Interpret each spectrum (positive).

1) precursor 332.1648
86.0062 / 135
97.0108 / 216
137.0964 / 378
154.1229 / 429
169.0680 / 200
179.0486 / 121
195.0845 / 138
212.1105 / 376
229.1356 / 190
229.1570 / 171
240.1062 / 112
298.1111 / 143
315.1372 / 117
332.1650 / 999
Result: Best formula C14H25N3O4S as [M+H]+; not identified further. tR 112 s.
Assigned peaks: m/z 86.0062 C3H4NS+ | m/z 97.0108 C5H5S+ | m/z 137.0964 C9H13O+ | m/z 154.1229 C9H16NO+ | m/z 169.0680 C9H13OS+ | m/z 195.0845 C11H15OS+ | m/z 212.1105 C11H18NOS+ | m/z 229.1570 C14H19N3+• | m/z 240.1062 C12H18NO2S+ loss of C2H8N2O2 | m/z 315.1372 C14H23N2O4S+ loss of NH3 | m/z 332.1650 C14H26N3O4S+ (precursor)

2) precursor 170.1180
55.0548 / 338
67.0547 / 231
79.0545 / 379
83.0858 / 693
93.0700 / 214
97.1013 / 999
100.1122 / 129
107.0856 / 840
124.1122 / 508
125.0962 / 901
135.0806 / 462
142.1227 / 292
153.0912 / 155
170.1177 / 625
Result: The ion is C9H16NO2+. Confidence 1.00. tR 114 s.
Assigned peaks: m/z 55.0548 C4H7+ | m/z 67.0547 C5H7+ | m/z 79.0545 C6H7+ loss of C3H9NO2 | m/z 83.0858 C6H11+ loss of C3H5NO2 | m/z 93.0700 C7H9+ loss of C2H7NO2 | m/z 97.1013 C7H13+ loss of C2H3NO2 | m/z 100.1122 C6H14N+ loss of C3H2O2 | m/z 107.0856 C8H11+ loss of CH5NO2 | m/z 124.1122 C8H14N+ loss of CH2O2 | m/z 125.0962 C8H13O+ loss of CH3NO | m/z 135.0806 C9H11O+ loss of H2O + NH3 | m/z 142.1227 C8H16NO+ loss of CO | m/z 153.0912 C9H13O2+ loss of NH3 | m/z 170.1177 C9H16NO2+ (precursor)
Ranked candidates for C9H17NO3 [M+H-H2O]+: 10% 9-amino-9-oxononanoic acid, NC(=O)CCCCCCCC(=O)O | 90% other

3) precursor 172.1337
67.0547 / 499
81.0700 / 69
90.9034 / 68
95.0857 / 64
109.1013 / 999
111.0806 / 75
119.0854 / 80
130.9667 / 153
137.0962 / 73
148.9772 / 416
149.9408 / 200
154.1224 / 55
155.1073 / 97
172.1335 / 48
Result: Likely formula C9H14O2 ([M+NH4]+, ion C9H18NO2+). Confidence 0.92. tR 115 s.
Assigned peaks: m/z 67.0547 C5H7+ | m/z 81.0700 C6H9+ loss of C3H9NO2 | m/z 95.0857 C7H11+ loss of C2H7NO2 | m/z 109.1013 C8H13+ loss of CH5NO2 | m/z 111.0806 C7H11O+ loss of C2H7NO | m/z 119.0854 C9H11+ loss of 2 H2O + NH3 | m/z 137.0962 C9H13O+ loss of H2O + NH3 | m/z 154.1224 C9H16NO+ loss of H2O | m/z 155.1073 C9H15O2+ loss of NH3 | m/z 172.1335 C9H18NO2+ (precursor)

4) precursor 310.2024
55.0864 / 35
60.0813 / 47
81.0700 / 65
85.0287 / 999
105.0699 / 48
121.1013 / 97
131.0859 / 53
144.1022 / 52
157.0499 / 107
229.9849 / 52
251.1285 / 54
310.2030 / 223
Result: acylcarnitine; CAR 10:3; C17H27NO4; [M+H]+. tR 139 s.
Assigned peaks: m/z 60.0813 C3H10N+ | m/z 81.0700 C6H9+ | m/z 85.0287 C4H5O2+ | m/z 105.0699 C8H9+ | m/z 121.1013 C9H13+ | m/z 131.0859 C10H11+ | m/z 144.1022 C7H14NO2+ | m/z 157.0499 C7H9O4+ | m/z 251.1285 C14H19O4+ loss of C3H9N | m/z 310.2030 C17H28NO4+ (precursor)

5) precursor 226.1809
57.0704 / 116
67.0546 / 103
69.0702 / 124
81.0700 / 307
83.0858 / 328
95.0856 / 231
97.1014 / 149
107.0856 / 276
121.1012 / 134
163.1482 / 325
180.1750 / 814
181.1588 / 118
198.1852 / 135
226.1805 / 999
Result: The ion is C13H24NO2+. Confidence 1.00. tR 172 s.
Assigned peaks: m/z 57.0704 C4H9+ | m/z 67.0546 C5H7+ | m/z 69.0702 C5H9+ | m/z 81.0700 C6H9+ | m/z 83.0858 C6H11+ | m/z 95.0856 C7H11+ | m/z 97.1014 C7H13+ | m/z 107.0856 C8H11+ | m/z 121.1012 C9H13+ | m/z 163.1482 C12H19+ loss of CH5NO2 | m/z 180.1750 C12H22N+ loss of CH2O2 | m/z 181.1588 C12H21O+ loss of CH3NO | m/z 198.1852 C12H24NO+ loss of CO | m/z 226.1805 C13H24NO2+ (precursor)
Ranked candidates: 9% 13-amino-13-oxotridecanoic acid, NC(=O)CCCCCCCCCCCC(=O)O as [M+H-H2O]+ (in silico) | 3% azacyclotetradecane-2,14-dione, O=C1CCCCCCCCCCCC(=O)N1 as [M+H]+ | 3% 12-(methylamino)-12-oxododecanoic acid, CNC(=O)CCCCCCCCCCC(=O)O as [M+H-H2O]+ | 85% other

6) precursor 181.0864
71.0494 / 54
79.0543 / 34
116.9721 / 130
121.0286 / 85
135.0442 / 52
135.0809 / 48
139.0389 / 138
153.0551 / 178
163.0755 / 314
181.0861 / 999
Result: Likely formula C10H12O3 ([M+H]+, ion C10H13O3+). Confidence 0.97. tR 181 s.
Assigned peaks: m/z 71.0494 C4H7O+ | m/z 79.0543 C6H7+ | m/z 121.0286 C7H5O2+ loss of C3H8O | m/z 135.0442 C8H7O2+ loss of C2H6O | m/z 135.0809 C9H11O+ loss of CH2O2 | m/z 139.0389 C7H7O3+ loss of C3H6 | m/z 153.0551 C8H9O3+ loss of C2H4 | m/z 163.0755 C10H11O2+ loss of H2O | m/z 181.0861 C10H13O3+ (precursor)
Ranked candidates for C10H12O3 [M+H]+: 44% 1-(2,4-Dihydroxyphenyl)-1-butanone, CCCC(=O)c1ccc(O)cc1O | 4% CC(C)C(=O)c1ccc(O)c(O)c1 | 52% other

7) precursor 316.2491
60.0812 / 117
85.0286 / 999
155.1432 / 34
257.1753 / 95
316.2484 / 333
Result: CAR 10:0, C17H33NO4, [M+H]+ (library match). Compound class: acylcarnitine. tR 195 s.
Assigned peaks: m/z 60.0812 C3H10N+ | m/z 85.0286 C4H5O2+ | m/z 155.1432 C10H19O+ | m/z 257.1753 C14H25O4+ loss of C3H9N | m/z 316.2484 C17H34NO4+ (precursor)

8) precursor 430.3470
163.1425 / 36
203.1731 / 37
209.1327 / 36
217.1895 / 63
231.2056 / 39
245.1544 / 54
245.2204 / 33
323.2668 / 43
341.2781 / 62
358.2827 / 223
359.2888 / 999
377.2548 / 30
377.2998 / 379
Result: No confident match or formula. tR 218 s.

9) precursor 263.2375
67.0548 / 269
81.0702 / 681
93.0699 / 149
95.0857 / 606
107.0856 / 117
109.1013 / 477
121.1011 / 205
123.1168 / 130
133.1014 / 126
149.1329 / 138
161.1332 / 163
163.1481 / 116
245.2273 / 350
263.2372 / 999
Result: The ion is C18H31O+. Class: Fatty Acyls. Confidence 1.00. tR 291 s.
Assigned peaks: m/z 67.0548 C5H7+ | m/z 81.0702 C6H9+ | m/z 93.0699 C7H9+ | m/z 95.0857 C7H11+ | m/z 107.0856 C8H11+ | m/z 109.1013 C8H13+ | m/z 121.1011 C9H13+ | m/z 123.1168 C9H15+ | m/z 133.1014 C10H13+ | m/z 149.1329 C11H17+ | m/z 161.1332 C12H17+ | m/z 163.1481 C12H19+ | m/z 245.2273 C18H29+ loss of H2O | m/z 263.2372 C18H31O+ (precursor)

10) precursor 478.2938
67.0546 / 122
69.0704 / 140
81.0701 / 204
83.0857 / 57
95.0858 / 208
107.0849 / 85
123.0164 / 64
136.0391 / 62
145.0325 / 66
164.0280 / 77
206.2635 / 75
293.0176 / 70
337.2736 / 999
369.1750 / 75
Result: Level 3: LPE 18:2 | C23H44NO7P | [M+H]+. The chain is known only by its carbons and double bonds. tR 291 s.
Assigned peaks: m/z 67.0546 C5H7+ | m/z 69.0704 C5H9+ | m/z 81.0701 C6H9+ | m/z 83.0857 C6H11+ | m/z 95.0858 C7H11+ | m/z 107.0849 C8H11+ | m/z 136.0391 C7H6NO2+ | m/z 337.2736 C21H37O3+

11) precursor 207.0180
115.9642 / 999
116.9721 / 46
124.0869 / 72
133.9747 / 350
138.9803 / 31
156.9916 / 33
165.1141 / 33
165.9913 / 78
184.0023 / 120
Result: Not annotated. tR 370 s.

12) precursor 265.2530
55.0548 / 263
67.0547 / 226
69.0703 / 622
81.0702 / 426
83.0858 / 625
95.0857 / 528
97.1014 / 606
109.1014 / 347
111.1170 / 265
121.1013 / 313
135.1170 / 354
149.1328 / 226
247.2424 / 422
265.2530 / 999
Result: The ion is C18H33O+. Class: Fatty Acyls. Confidence 1.00. tR 379 s.
Assigned peaks: m/z 55.0548 C4H7+ | m/z 67.0547 C5H7+ | m/z 69.0703 C5H9+ | m/z 81.0702 C6H9+ | m/z 83.0858 C6H11+ | m/z 95.0857 C7H11+ | m/z 97.1014 C7H13+ | m/z 109.1014 C8H13+ | m/z 111.1170 C8H15+ | m/z 121.1013 C9H13+ | m/z 135.1170 C10H15+ | m/z 149.1328 C11H17+ | m/z 247.2424 C18H31+ loss of H2O | m/z 265.2530 C18H33O+ (precursor)

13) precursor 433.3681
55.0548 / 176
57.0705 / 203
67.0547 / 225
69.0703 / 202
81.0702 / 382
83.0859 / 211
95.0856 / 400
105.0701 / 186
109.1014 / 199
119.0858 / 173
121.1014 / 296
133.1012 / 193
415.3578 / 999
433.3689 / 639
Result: The ion is C28H49O3+. Confidence 0.99. tR 385 s.
Assigned peaks: m/z 55.0548 C4H7+ | m/z 57.0705 C4H9+ | m/z 67.0547 C5H7+ | m/z 69.0703 C5H9+ | m/z 81.0702 C6H9+ | m/z 83.0859 C6H11+ | m/z 95.0856 C7H11+ | m/z 105.0701 C8H9+ | m/z 109.1014 C8H13+ | m/z 119.0858 C9H11+ | m/z 121.1014 C9H13+ | m/z 133.1012 C10H13+ | m/z 415.3578 C28H47O2+ loss of H2O | m/z 433.3689 C28H49O3+ (precursor)

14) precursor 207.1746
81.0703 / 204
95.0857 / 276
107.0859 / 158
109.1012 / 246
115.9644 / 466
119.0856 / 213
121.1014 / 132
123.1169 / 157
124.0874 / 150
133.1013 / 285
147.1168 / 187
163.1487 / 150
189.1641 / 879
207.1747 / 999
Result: The ion is C14H23O+. Confidence 1.00. tR 387 s.
Assigned peaks: m/z 81.0703 C6H9+ | m/z 95.0857 C7H11+ | m/z 107.0859 C8H11+ | m/z 109.1012 C8H13+ loss of C6H10O | m/z 119.0856 C9H11+ loss of C5H12O | m/z 121.1014 C9H13+ loss of C5H10O | m/z 123.1169 C9H15+ loss of C5H8O | m/z 133.1013 C10H13+ loss of C4H10O | m/z 147.1168 C11H15+ loss of C3H8O | m/z 163.1487 C12H19+ loss of C2H4O | m/z 189.1641 C14H21+ loss of H2O | m/z 207.1747 C14H23O+ (precursor)

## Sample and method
Organism or sample type: Homo sapiens
Mass spectrometer: Q Exactive
Study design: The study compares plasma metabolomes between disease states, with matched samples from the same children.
Material: blood plasma
Extract: methanol-water 4:1
Clinical group: convalescent (healthy)
Method: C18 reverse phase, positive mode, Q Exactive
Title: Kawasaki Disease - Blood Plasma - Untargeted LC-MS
